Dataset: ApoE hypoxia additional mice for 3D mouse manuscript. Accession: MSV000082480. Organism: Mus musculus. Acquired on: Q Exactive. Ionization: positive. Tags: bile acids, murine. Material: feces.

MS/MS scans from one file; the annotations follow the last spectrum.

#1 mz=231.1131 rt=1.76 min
231.1132 | 24 "C13H15N2O2+ (precursor)"; 215.0902 | 6; 214.0869 | 38 "C13H12NO2+ (NH3 lost)"; 196.0766 | 2 "C13H10NO+ (H2O + NH3 lost)"; 189.0747 | 4; 188.0714 | 28 "C11H10NO2+ (C2H5N lost)"; 169.0839 | 2; 168.0812 | 17 "C12H10N+ (CH5NO2 lost)"; 159.1000 | 14; 158.0967 | 100 "C11H12N+ (C2H3NO2 lost)"; 157.0890 | 3; 154.0655 | 7 "C11H8N+ (C2H7NO2 lost)"; 146.0606 | 10 "C9H8NO+ (C4H7NO lost)"; 144.0813 | 9 "C10H10N+ (C3H5NO2 lost)"; 132.1025 | 9; 130.0869 | 3; 130.0657 | 16 "C9H8N+ (C4H7NO2 lost)"; 129.1028 | 3; 120.0812 | 12; 102.0552 | 3 "C4H8NO2+ (C9H7N lost)"; 86.0967 | 26; 84.0810 | 6; 74.0604 | 3; 74.0240 | 6 "C2H4NO2+ (C11H11N lost)"; 72.0812 | 46; 70.0655 | 3; 56.0500 | 3 "C3H6N+ (C10H9NO2 lost)"; 55.0548 | 2
#2 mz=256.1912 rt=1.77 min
256.1910 | 100 "C14H26NO3+ (precursor)"; 239.1840 | 2; 238.1805 | 13 "C14H24NO2+ (H2O lost)"; 221.1733 | 1; 220.1699 | 6 "C14H22NO+ (2 H2O lost)"; 120.0812 | 1 "C8H10N+ (C6H16O3 lost)"; 110.0716 | 1; 96.0809 | 1 "C6H10N+ (C8H16O3 lost)"; 86.0966 | 3 "C5H12N+ (C9H14O3 lost)"; 84.0810 | 1 "C5H10N+ (C9H16O3 lost)"; 72.0811 | 1 "C4H10N+ (C10H16O3 lost)"; 70.0655 | 1 "C4H8N+ (C10H18O3 lost)"; 69.0702 | 1 "C5H9+ (C9H17NO3 lost)"
#3 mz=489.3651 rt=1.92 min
272.1608 | 6 "C12H22N3O4+"; 263.1394 | 46 "C14H19N2O3+"; 260.1067 | 4; 254.1503 | 9 "C12H20N3O3+"; 245.1863 | 23 "C12H25N2O3+"; 229.0934 | 5 "C8H13N4O4+"; 215.1394 | 6 "C10H19N2O3+"; 212.0672 | 5 "C8H10N3O4+"; 195.0409 | 4; 187.1448 | 12 "C9H19N2O2+"; 184.0724 | 7 "C7H10N3O3+"; 171.1131 | 7 "C8H15N2O2+"; 167.0455 | 3; 143.1184 | 15 "C7H15N2O+"; 136.0764 | 4; 132.1025 | 4; 129.1027 | 4 "C6H13N2O+"; 120.0812 | 5 "C8H10N+"; 104.0531 | 4; 101.0712 | 5 "C4H9N2O+"; 87.1000 | 5; 87.0555 | 6 "C3H7N2O+"; 86.0966 | 100 "C5H12N+"; 84.0810 | 5 "C5H10N+"; 84.0446 | 5 "C4H6NO+"; 74.0604 | 8 "C3H8NO+"; 72.0811 | 11 "C4H10N+"; 70.0655 | 54 "C4H8N+"
#4 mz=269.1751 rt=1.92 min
269.1750 | 100 "C15H25O4+ (precursor)"; 251.1644 | 40 "C15H23O3+ (H2O lost)"; 233.1539 | 61 "C15H21O2+ (2 H2O lost)"; 215.1434 | 25 "C15H19O+ (3 H2O lost)"; 205.1593 | 19 "C14H21O+ (CH2O2 + H2O lost)"; 193.1231 | 27 "C12H17O2+ (C3H8O2 lost)"; 191.1437 | 31 "C13H19O+ (C2H6O3 lost)"; 187.1488 | 21 "C14H19+ (CH6O4 lost)"; 179.1071 | 35 "C11H15O2+ (C4H10O2 lost)"; 175.1122 | 20 "C12H15O+ (C3H10O3 lost)"; 173.1330 | 29 "C13H17+ (C2H8O4 lost)"; 163.1483 | 14 "C12H19+ (C3H6O4 lost)"; 159.1171 | 11 "C12H15+ (C3H10O4 lost)"; 151.1121 | 29 "C10H15O+ (C5H10O3 lost)"; 149.1329 | 11 "C11H17+ (C4H8O4 lost)"; 147.1173 | 17 "C11H15+ (C4H10O4 lost)"; 145.1017 | 12 "C11H13+ (C4H12O4 lost)"; 135.0809 | 36 "C9H11O+ (C6H14O3 lost)"; 133.1017 | 29 "C10H13+ (C5H12O4 lost)"; 121.1016 | 13 "C9H13+ (C6H12O4 lost)"; 119.0860 | 15 "C9H11+ (C6H14O4 lost)"; 109.1015 | 21 "C8H13+ (C7H12O4 lost)"; 107.0858 | 29 "C8H11+ (C7H14O4 lost)"; 105.0701 | 16 "C8H9+ (C7H16O4 lost)"; 95.0856 | 27 "C7H11+ (C8H14O4 lost)"; 93.0700 | 25 "C7H9+ (C8H16O4 lost)"; 81.0701 | 26 "C6H9+ (C9H16O4 lost)"; 69.0703 | 11 "C5H9+"
#5 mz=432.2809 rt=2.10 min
415.2543 | 11 "C18H39O10+ (NH3 lost)"; 272.1760 | 3; 177.1127 | 16 "C8H17O4+"; 171.1132 | 4; 159.0919 | 4; 147.1133 | 3; 143.1184 | 5; 141.1029 | 6; 136.0763 | 5; 134.0898 | 4; 133.0865 | 64 "C6H13O3+"; 130.0868 | 5; 129.1027 | 6; 120.0812 | 21; 116.0709 | 3; 110.0716 | 6; 104.0531 | 4; 102.0552 | 3; 90.0632 | 4; 89.0599 | 100 "C4H9O2+"; 87.1000 | 3; 87.0443 | 5 "C4H7O2+"; 86.0966 | 42; 84.0810 | 9; 84.0446 | 5; 74.0604 | 3; 72.0812 | 17; 70.0655 | 18
#6 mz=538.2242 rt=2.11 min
459.2689 | 33; 458.2656 | 100 "C25H36N3O5+ (SO3 lost)"; 441.2381 | 6 "C25H33N2O5+ (H3NO3S lost)"; 310.2130 | 6 "C16H28N3O3+"; 294.2181 | 24 "C16H28N3O2+"; 293.1865 | 6 "C16H25N2O3+"; 277.1915 | 18 "C16H25N2O2+"; 223.1165 | 8; 222.1129 | 71 "C12H16NO3+"; 221.1287 | 13 "C12H17N2O2+"; 220.1335 | 8 "C13H18NO2+"; 207.1217 | 8; 206.1182 | 59 "C12H16NO2+"; 187.1084 | 29 "C8H15N2O3+"; 165.0551 | 8 "C9H9O3+"; 147.1134 | 7 "C6H15N2O2+"; 136.0763 | 13 "C8H10NO+"; 130.0869 | 8 "C6H12NO2+"; 129.1027 | 14 "C6H13N2O+"; 120.0812 | 20 "C8H10N+"; 110.0716 | 12 "C5H8N3+"; 102.0552 | 8 "C4H8NO2+"; 86.0966 | 77 "C5H12N+"; 84.0810 | 15 "C5H10N+"; 84.0446 | 9 "C4H6NO+"; 74.0604 | 7 "C3H8NO+"; 72.0812 | 99 "C4H10N+"; 70.0655 | 23 "C4H8N+"
#7 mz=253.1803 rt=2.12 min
253.1801 | 9 "C15H25O3+ (precursor)"; 236.1729 | 11; 235.1696 | 66 "C15H23O2+ (H2O lost)"; 223.1696 | 49 "C14H23O2+ (CH2O lost)"; 217.1590 | 21 "C15H21O+ (2 H2O lost)"; 199.1489 | 13 "C15H19+ (3 H2O lost)"; 191.1437 | 22 "C13H19O+ (C2H6O2 lost)"; 189.1644 | 15 "C14H21+ (CH2O2 + H2O lost)"; 177.1279 | 9 "C12H17O+ (C3H8O2 lost)"; 175.1487 | 28 "C13H19+ (C2H6O3 lost)"; 173.1330 | 20 "C13H17+ (C2H8O3 lost)"; 163.1483 | 14 "C12H19+ (C3H6O3 lost)"; 135.1173 | 18 "C10H15+ (C5H10O3 lost)"; 133.1017 | 21 "C10H13+ (C5H12O3 lost)"; 123.1172 | 18 "C9H15+ (C6H10O3 lost)"; 121.1016 | 14 "C9H13+ (C6H12O3 lost)"; 119.0859 | 33 "C9H11+ (C6H14O3 lost)"; 115.0757 | 8 "C6H11O2+ (C9H14O lost)"; 109.1015 | 71 "C8H13+ (C7H12O3 lost)"; 107.0858 | 42 "C8H11+ (C7H14O3 lost)"; 105.0702 | 8 "C8H9+ (C7H16O3 lost)"; 97.0650 | 12 "C6H9O+ (C9H16O2 lost)"; 95.0857 | 100 "C7H11+ (C8H14O3 lost)"; 93.0700 | 17 "C7H9+ (C8H16O3 lost)"; 83.0858 | 10 "C6H11+ (C9H14O3 lost)"; 81.0701 | 43 "C6H9+ (C9H16O3 lost)"; 69.0703 | 15 "C5H9+ (C10H16O3 lost)"; 67.0546 | 13 "C5H7+ (C10H18O3 lost)"
#8 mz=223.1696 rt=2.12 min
223.1696 | 25 "C14H23O2+ (precursor)"; 205.1593 | 9 "C14H21O+ (H2O lost)"; 187.1488 | 8 "C14H19+ (2 H2O lost)"; 182.1295 | 5; 177.1643 | 5 "C13H21+ (CH2O2 lost)"; 164.1518 | 4; 163.1483 | 28 "C12H19+ (C2H4O2 lost)"; 161.1327 | 4 "C12H17+ (C2H6O2 lost)"; 159.9694 | 16; 141.9591 | 17; 131.9748 | 5; 123.1172 | 31 "C9H15+ (C5H8O2 lost)"; 121.1016 | 11 "C9H13+ (C5H10O2 lost)"; 120.0812 | 5; 113.9641 | 14; 109.1015 | 39 "C8H13+ (C6H10O2 lost)"; 107.0858 | 37 "C8H11+ (C6H12O2 lost)"; 99.0806 | 4; 96.0890 | 8; 95.0857 | 100 "C7H11+ (C7H12O2 lost)"; 93.0701 | 8 "C7H9+ (C7H14O2 lost)"; 84.0810 | 5; 83.0857 | 5 "C6H11+ (C8H12O2 lost)"; 82.0734 | 4; 81.0701 | 56 "C6H9+ (C8H14O2 lost)"; 72.9375 | 7; 69.0703 | 4; 67.0546 | 10 "C5H7+ (C9H16O2 lost)"
#9 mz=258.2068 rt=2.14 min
258.2067 | 100 "C14H28NO3+ (precursor)"; 241.1996 | 7; 240.1962 | 41 "C14H26NO2+ (H2O lost)"; 223.1891 | 1; 222.1856 | 8 "C14H24NO+ (2 H2O lost)"; 213.1240 | 1; 95.0857 | 2 "C7H11+ (C7H17NO3 lost)"; 86.0966 | 2 "C5H12N+ (C9H16O3 lost)"; 84.0810 | 2; 81.0701 | 1; 72.0811 | 1; 70.0655 | 3 "C4H8N+ (C10H20O3 lost)"
#10 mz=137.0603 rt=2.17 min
137.0603 | 100 "C8H9O2+ (precursor)"; 121.0401 | 2; 120.0529 | 5; 119.0496 | 49 "C8H7O+ (H2O lost)"; 110.0604 | 2; 109.0651 | 5 "C7H9O+ (CO lost)"; 93.0701 | 1; 92.0577 | 5; 91.0544 | 71 "C7H7+ (CH2O2 lost)"; 81.0701 | 3 "C6H9+ (C2O2 lost)"; 65.0390 | 2; 56.9653 | 7
#11 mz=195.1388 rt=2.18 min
195.1388 | 6 "C12H19O2+ (precursor)"; 177.1278 | 6 "C12H17O+ (H2O lost)"; 159.1171 | 2; 154.9905 | 2; 149.1328 | 4; 139.0759 | 3; 136.1207 | 11; 135.1173 | 100 "C10H15+ (C2H4O2 lost)"; 133.1017 | 9 "C10H13+ (C2H6O2 lost)"; 131.9748 | 9; 125.0602 | 5 "C7H9O2+ (C5H10 lost)"; 113.9640 | 19; 107.0858 | 6 "C8H11+ (C4H8O2 lost)"; 95.0856 | 2; 93.0700 | 12 "C7H9+ (C5H10O2 lost)"; 83.0493 | 2; 81.0701 | 3; 79.0545 | 11 "C6H7+ (C6H12O2 lost)"; 72.9374 | 3; 69.0702 | 2; 67.0546 | 2; 57.0704 | 3
#12 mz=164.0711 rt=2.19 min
164.0708 | 100 "C9H10NO2+ (precursor)"; 146.0817 | 1; 146.0604 | 2 "C9H8NO+ (H2O lost)"; 142.9674 | 1; 136.0764 | 3 "C8H10NO+ (CO lost)"; 135.1173 | 1; 131.0498 | 1; 124.0398 | 4 "C6H6NO2+ (C3H4 lost)"; 123.0445 | 1 "C7H7O2+ (C2H3N lost)"; 123.0407 | 1; 122.0604 | 7 "C7H8NO+ (C2H2O lost)"; 120.0812 | 22 "C8H10N+ (CO2 lost)"; 119.0859 | 1; 119.0497 | 1; 119.0359 | 1; 118.0654 | 1 "C8H8N+ (CH2O2 lost)"; 118.0353 | 6; 110.0604 | 1 "C6H8NO+ (C3H2O lost)"; 107.0859 | 1; 107.0494 | 1 "C7H7O+ (C2H3NO lost)"; 102.0221 | 1; 101.0253 | 2; 100.0245 | 15; 95.0493 | 1 "C6H7O+ (C3H3NO lost)"; 93.0700 | 1 "C7H9+ (C2HNO2 lost)"; 82.0139 | 2; 79.0545 | 2 "C6H7+ (C3H3NO2 lost)"; 55.0184 | 1 "C3H3O+ (C6H7NO lost)"
#13 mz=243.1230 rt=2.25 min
243.1230 | 4 "C12H19O5+ (precursor)"; 225.1124 | 12 "C12H17O4+ (H2O lost)"; 209.1177 | 6; 207.1022 | 22 "C12H15O3+ (2 H2O lost)"; 189.0916 | 19 "C12H13O2+ (3 H2O lost)"; 180.1104 | 12; 179.1071 | 100 "C11H15O2+ (CH2O2 + H2O lost)"; 167.1070 | 12 "C10H15O2+ (C2H4O3 lost)"; 166.0947 | 7; 165.0913 | 60 "C10H13O2+ (C2H6O3 lost)"; 163.1119 | 6 "C11H15O+ (CH4O4 lost)"; 162.0996 | 6; 161.0963 | 45 "C11H13O+ (CH6O4 lost)"; 149.0965 | 13 "C10H13O+ (C2H6O4 lost)"; 147.0809 | 8 "C10H11O+ (C2H8O4 lost)"; 146.1180 | 8; 145.1016 | 6 "C11H13+ (CH6O5 lost)"; 137.0967 | 23 "C9H13O+ (C3H6O4 lost)"; 133.1017 | 21 "C10H13+ (C2H6O5 lost)"; 125.0602 | 9 "C7H9O2+ (C5H10O3 lost)"; 121.1015 | 5 "C9H13+ (C3H6O5 lost)"; 120.0893 | 9; 119.0859 | 83 "C9H11+ (C3H8O5 lost)"; 117.0702 | 7 "C9H9+ (C3H10O5 lost)"; 107.0858 | 4 "C8H11+ (C4H8O5 lost)"; 91.0543 | 8 "C7H7+ (C5H12O5 lost)"; 86.0966 | 20; 72.0811 | 14
#14 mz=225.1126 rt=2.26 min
207.1022 | 4; 189.0916 | 7 "C12H13O2+ (2 H2O lost)"; 180.1104 | 5; 179.1072 | 40 "C11H15O2+ (CH2O2 lost)"; 167.1070 | 5 "C10H15O2+ (C2H2O2 lost)"; 166.0946 | 4; 165.0914 | 32 "C10H13O2+ (C2H4O2 lost)"; 163.1119 | 3; 162.0996 | 4; 161.0963 | 33 "C11H13O+ (CH2O2 + H2O lost)"; 149.0965 | 6 "C10H13O+ (C2H4O3 lost)"; 147.0809 | 7 "C10H11O+ (C2H6O3 lost)"; 145.1017 | 3; 143.0861 | 3; 138.1000 | 3; 137.0967 | 28 "C9H13O+ (C3H4O3 lost)"; 134.1050 | 2; 133.1017 | 24 "C10H13+ (C2H4O4 lost)"; 125.0602 | 6 "C7H9O2+ (C5H8O2 lost)"; 121.1015 | 3; 120.0893 | 10; 120.0813 | 3; 119.0859 | 100 "C9H11+ (C3H6O4 lost)"; 117.0702 | 8 "C9H9+ (C3H8O4 lost)"; 109.0287 | 2; 107.0858 | 4 "C8H11+ (C4H6O4 lost)"; 105.0702 | 5 "C8H9+ (C4H8O4 lost)"; 91.0543 | 13 "C7H7+ (C5H10O4 lost)"
#15 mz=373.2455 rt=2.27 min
243.1343 | 21 "C11H19N2O4+ (C6H14N2O lost)"; 242.1502 | 6 "C11H20N3O3+ (C6H13NO2 lost)"; 215.1394 | 18 "C10H19N2O3+ (C7H14N2O2 lost)"; 197.1293 | 9 "C10H17N2O2+ (C7H16N2O3 lost)"; 189.1241 | 5 "C8H17N2O3+ (C9H16N2O2 lost)"; 185.1291 | 7 "C9H17N2O2+ (C8H16N2O3 lost)"; 157.1338 | 22 "C8H17N2O+"; 143.1184 | 6 "C7H15N2O+"; 132.1024 | 10 "C6H14NO2+"; 131.1184 | 3; 120.0812 | 2; 102.0552 | 4; 87.0999 | 4; 86.0966 | 100 "C5H12N+"; 84.0810 | 4; 84.0446 | 3; 72.0811 | 7 "C4H10N+"; 70.0655 | 3; 69.0703 | 2
#16 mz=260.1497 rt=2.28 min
244.1264 | 2; 243.1230 | 17 "C12H19O5+ (NH3 lost)"; 226.1159 | 7; 225.1124 | 48 "C12H17O4+ (H2O + NH3 lost)"; 208.1055 | 4; 207.1022 | 28 "C12H15O3+ (2 H2O + NH3 lost)"; 197.1181 | 3; 190.0947 | 2; 189.0916 | 16 "C12H13O2+ (H9NO3 lost)"; 180.1105 | 13; 179.1071 | 100 "C11H15O2+ (CH7NO3 lost)"; 166.0946 | 6; 165.0914 | 56 "C10H13O2+ (C2H9NO3 lost)"; 163.1120 | 4; 162.0996 | 3; 161.0963 | 25 "C11H13O+ (CH9NO4 lost)"; 147.0811 | 5 "C10H11O+ (C2H11NO4 lost)"; 137.0967 | 10 "C9H13O+ (C3H9NO4 lost)"; 133.1017 | 10 "C10H13+ (C2H9NO5 lost)"; 132.1024 | 3; 125.0602 | 4; 121.1015 | 3; 120.0893 | 4; 119.0860 | 39 "C9H11+ (C3H11NO5 lost)"; 117.0702 | 3; 91.0543 | 3; 86.0966 | 9; 84.0810 | 4
#17 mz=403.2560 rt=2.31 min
272.1607 | 9 "C12H22N3O4+ (C6H13NO2 lost)"; 233.1499 | 18 "C10H21N2O4+ (C8H14N2O2 lost)"; 219.1342 | 9 "C9H19N2O4+ (C9H16N2O2 lost)"; 215.1394 | 14 "C10H19N2O3+ (C8H16N2O3 lost)"; 201.1242 | 7 "C9H17N2O3+"; 187.1448 | 45 "C9H19N2O2+"; 185.1292 | 4 "C9H17N2O2+"; 173.1290 | 14 "C8H17N2O2+"; 171.1131 | 10 "C8H15N2O2+"; 157.1338 | 14 "C8H17N2O+"; 147.1132 | 4 "C6H15N2O2+"; 143.1185 | 29 "C7H15N2O+"; 136.0764 | 7 "C8H10NO+"; 132.1025 | 16 "C6H14NO2+"; 130.0869 | 6 "C6H12NO2+"; 129.1027 | 11 "C6H13N2O+"; 120.0812 | 19 "C8H10N+"; 116.0710 | 5 "C5H10NO2+"; 110.0716 | 12 "C5H8N3+"; 101.0712 | 10 "C4H9N2O+"; 87.1000 | 6; 86.0966 | 100 "C5H12N+"; 84.0810 | 14 "C5H10N+"; 84.0446 | 6 "C4H6NO+"; 74.0604 | 19 "C3H8NO+"; 72.0812 | 21 "C4H10N+"; 70.0655 | 23 "C4H8N+"; 60.0449 | 5 "C2H6NO+"
#18 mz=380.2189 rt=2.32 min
221.1287 | 4 "C12H17N2O2+ (C7H13NO3 lost)"; 215.1394 | 16 "C10H19N2O3+ (C9H11NO2 lost)"; 188.1482 | 11; 187.1448 | 100 "C9H19N2O2+ (C10H11NO3 lost)"; 166.0866 | 5 "C9H12NO2+"; 143.1184 | 6 "C7H15N2O+"; 142.1232 | 8 "C8H16NO+"; 120.0812 | 12 "C8H10N+"; 120.0448 | 10 "C7H6NO+"; 110.0716 | 3; 101.0712 | 17 "C4H9N2O+"; 87.0999 | 2; 86.0966 | 36 "C5H12N+"; 84.0810 | 4 "C5H10N+"; 84.0446 | 3; 74.0604 | 8 "C3H8NO+"; 72.0811 | 4 "C4H10N+"; 70.0655 | 5 "C4H8N+"; 56.0500 | 2
#19 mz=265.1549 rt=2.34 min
265.1544 | 2 "C14H21N2O3+ (precursor)"; 166.0867 | 16 "C9H12NO2+ (C5H9NO lost)"; 146.0642 | 2; 144.0813 | 16 "C10H10N+ (C4H11NO3 lost)"; 144.0482 | 4; 137.0465 | 11; 122.0717 | 19; 121.0651 | 2; 120.0812 | 15 "C8H10N+ (C6H11NO3 lost)"; 118.0866 | 30 "C5H12NO2+ (C9H9NO lost)"; 114.0666 | 3; 110.0716 | 3; 107.0494 | 23 "C7H7O+ (C7H14N2O2 lost)"; 101.0793 | 3; 100.0759 | 82 "C5H10NO+ (C9H11NO2 lost)"; 95.0856 | 2; 87.0442 | 5 "C4H7O2+ (C10H14N2O lost)"; 86.0966 | 6 "C5H12N+ (C9H9NO3 lost)"; 84.0810 | 5 "C5H10N+ (C9H11NO3 lost)"; 73.0845 | 5; 72.0812 | 100 "C4H10N+ (C10H11NO3 lost)"; 70.0655 | 4; 69.0703 | 2; 55.0548 | 6 "C4H7+"
#20 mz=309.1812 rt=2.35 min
309.1812 | 36 "C16H25N2O4+ (precursor)"; 291.1341 | 2; 249.1599 | 3 "C14H21N2O2+ (C2H4O2 lost)"; 223.1445 | 9; 177.1391 | 3; 177.0552 | 2; 175.0871 | 4; 147.0447 | 2; 146.1181 | 23 "C7H16NO2+ (C9H9NO2 lost)"; 137.0797 | 10; 136.0764 | 100 "C8H10NO+ (C8H15NO3 lost)"; 130.0869 | 3 "C6H12NO2+ (C10H13NO2 lost)"; 129.1027 | 2 "C6H13N2O+ (C10H12O3 lost)"; 120.0812 | 9 "C8H10N+ (C8H15NO4 lost)"; 119.0496 | 6 "C8H7O+ (C8H18N2O3 lost)"; 114.0666 | 3; 110.0717 | 2; 91.0543 | 5 "C7H7+"; 87.0442 | 4; 86.0966 | 27 "C5H12N+"; 84.0810 | 11 "C5H10N+"; 72.0812 | 4 "C4H10N+"; 70.0655 | 6 "C4H8N+"; 69.0703 | 2
#21 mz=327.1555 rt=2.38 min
293.1218 | 15; 292.1183 | 88 "C15H18NO5+ (H2O + NH3 lost)"; 275.1111 | 8; 274.1077 | 43 "C15H16NO4+ (2 H2O + NH3 lost)"; 268.1381 | 5; 267.1343 | 40 "C13H19N2O4+ (C2H4O2 lost)"; 264.1234 | 27 "C14H18NO4+ (CH5NO2 lost)"; 251.1112 | 16; 250.1077 | 100 "C13H16NO4+ (C2H7NO2 lost)"; 249.1235 | 22 "C13H17N2O3+ (C2H6O3 lost)"; 225.1320 | 7; 224.1284 | 37 "C12H18NO3+ (C3H5NO3 lost)"; 223.1161 | 6; 222.1128 | 44 "C12H16NO3+ (C3H7NO3 lost)"; 178.1232 | 25 "C11H16NO+ (C4H7NO5 lost)"; 170.0815 | 7 "C8H12NO3+ (C7H11NO3 lost)"; 166.0501 | 8 "C8H8NO3+ (C7H15NO3 lost)"; 152.0709 | 5 "C8H10NO2+ (C7H13NO4 lost)"; 136.0763 | 7 "C8H10NO+ (C7H13NO5 lost)"; 122.0605 | 6 "C7H8NO+"; 120.0812 | 8 "C8H10N+"; 116.0710 | 14 "C5H10NO2+"; 114.0666 | 16; 110.0716 | 7; 86.0966 | 30 "C5H12N+"; 84.0810 | 13 "C5H10N+"; 72.0811 | 11 "C4H10N+"; 70.0655 | 21 "C4H8N+"
#22 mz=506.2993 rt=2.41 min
341.2188 | 7 "C16H29N4O4+ (C9H11NO2 lost)"; 294.1451 | 16 "C14H20N3O4+"; 278.1225 | 5; 277.1376 | 8; 277.1186 | 30 "C14H17N2O4+"; 276.1346 | 46 "C14H18N3O3+"; 231.1131 | 15 "C13H15N2O2+"; 228.1346 | 10 "C10H18N3O3+"; 213.1603 | 14 "C11H21N2O2+"; 200.1400 | 4 "C9H18N3O2+"; 199.1813 | 3; 187.1447 | 4 "C9H19N2O2+"; 185.1655 | 30 "C10H21N2O+"; 166.0866 | 19 "C9H12NO2+"; 143.1184 | 4 "C7H15N2O+"; 136.0763 | 4 "C8H10NO+"; 129.1027 | 6 "C6H13N2O+"; 120.0812 | 25 "C8H10N+"; 117.1026 | 4 "C5H13N2O+"; 110.0716 | 8 "C5H8N3+"; 101.0712 | 42 "C4H9N2O+"; 87.0999 | 6; 86.0966 | 100 "C5H12N+"; 84.0810 | 8 "C5H10N+"; 84.0446 | 22 "C4H6NO+"; 83.0606 | 8 "C4H7N2+"; 72.0811 | 42 "C4H10N+"; 70.0655 | 19 "C4H8N+"

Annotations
1 (231.1131): Tentative: Tetrahydroharman-3-carboxylic acid (C13H14N2O2, [M+H]+), CC1NC(C(=O)O)Cc2c1[nH]c1ccccc21, or a close isomer.
2 (256.1912): Ion C14H26NO3+, likely [M+H]+ of C14H25NO3; structure open.
3 (489.3651): Composition C24H49N4O6+; not identified further.
Candidates for C12H24N2O3 [2M+H]+, with the chance of each: Leucylleucine, CC(C)CC(N)C(=O)NC(CC(C)C)C(=O)O, p=0.15 | H-Leu-Ile-OH, CCC(C)C(NC(=O)C(N)CC(C)C)C(=O)O, p=0.14 | Isoleucylisoleucine, CCC(C)C(N)C(=O)NC(C(=O)O)C(C)CC, p=0.04 | H-Ile-Leu-OH, CCC(C)C(N)C(=O)NC(CC(C)C)C(=O)O, p=0.04 | other, p=0.63
4 (269.1751): Ion C15H25O4+, likely [M+H]+ of C15H24O4; structure open. Confidence 0.89.
Candidates for C15H24O4 [M+H]+, with the chance of each: Deoxydihydro-artemisinin, CC1CCC2C(C)C(O)OC3OC4(C)CCC1C32O4, p=0.10 | CC1CCC2C(C)COC3OC4(C)CCC1C32OO4, p=0.03 | other, p=0.87
5 (432.2809): Composition C18H42NO10+; not identified further. Confidence 1.00.
6 (538.2242): Ion C25H36N3O8S+, likely [M+H]+ of C25H35N3O8S; structure open.
7 (253.1803): Ion C15H25O3+, likely [M+H]+ of C15H24O3; structure open. Confidence 0.88.
8 (223.1696): Composition C14H23O2+; not identified further.
9 (258.2068): Ion C14H28NO3+, likely [M+H]+ of C14H27NO3; structure open.
Candidates for C14H27NO3 [M+H]+, with the chance of each: CC1NC(CCCCCCCC(=O)O)CCC1O, p=0.21 | other, p=0.79
10 (137.0603): Ion C8H9O2+, likely [M+H]+ of C8H8O2; structure open.
Candidates for C8H8O2 [M+H]+, with the chance of each: Phenylacetic acid, O=C(O)Cc1ccccc1, p=0.11 | 2'-Hydroxyacetophenone, CC(=O)c1ccccc1O, p=0.09 | 3,4-Dihydroxystyrene, C=Cc1ccc(O)c(O)c1, p=0.03 | other, p=0.77
11 (195.1388): Composition C12H19O2+; not identified further. Confidence 1.00.
12 (164.0711): Composition C9H10NO2+; not identified further.
Candidates, with the chance of each: Tyrosine, NC(Cc1ccc(O)cc1)C(=O)O as [M+H-H2O]+, p=0.07 | 7-Hydroxy-3,4-dihydrocarbostyril, O=C1CCc2ccc(O)cc2N1 as [M+H]+, p=0.04 | other, p=0.89
13 (243.1230): Formula only (level 4): ion C12H19O5+; adduct uncertain. Co-elutes with 16, which gives this ion as a fragment: possibly formed in the source.
14 (225.1126): Composition C12H17O4+; not identified further.
15 (373.2455): Ion C17H33N4O5+, likely [M+H]+ of C17H32N4O5; structure open.
16 (260.1497): Composition C12H22NO5+; not identified further.
17 (403.2560): Ion C18H35N4O6+, likely [M+H]+ of C18H34N4O6; structure open.
18 (380.2189): Ion C19H30N3O5+, likely [M+H]+ of C19H29N3O5; structure open. Likely class: Polypeptides.
Candidates for C19H29N3O5 [M+H]+, with the chance of each: Thr-Ile-Phe, CCC(C)C(NC(=O)C(N)C(C)O)C(=O)NC(Cc1ccccc1)C(=O)O, p=0.44 | Thr-Leu-Phe, CC(C)CC(NC(=O)C(N)C(C)O)C(=O)NC(Cc1ccccc1)C(=O)O, p=0.07 | other, p=0.49
19 (265.1549): Ion C14H21N2O3+, likely [M+H]+ of C14H20N2O3; structure open. Confidence 0.95.
Candidates for C14H20N2O3 [M+H]+, with the chance of each: Valylphenylalanine, CC(C)C(N)C(=O)NC(Cc1ccccc1)C(=O)O, p=0.38 | other, p=0.62
20 (309.1812): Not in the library, but it fragments like H-Tyr-Leu-OH (CC(C)CC(NC(=O)C(N)Cc1ccc(O)cc1)C(=O)O) offset by +14.0157 = +CH2. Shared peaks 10, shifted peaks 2. That gives C16H24N2O4 ([M+H]+). Treat the relationship as a lead only.
21 (327.1555): Tentative composition C15H23N2O6+. Confidence 0.52.
22 (506.2993): Ion C25H40N5O6+, likely [M+H]+ of C25H39N5O6; structure open. Confidence 0.99.
Candidates for C25H39N5O6 [M+H]+, with the chance of each: CCC(C)C(N)C(=O)NC(C(=O)NC(CCC(N)=O)C(=O)NC(Cc1ccccc1)C(=O)O)C(C)C (in silico), p=0.20 | other, p=0.80
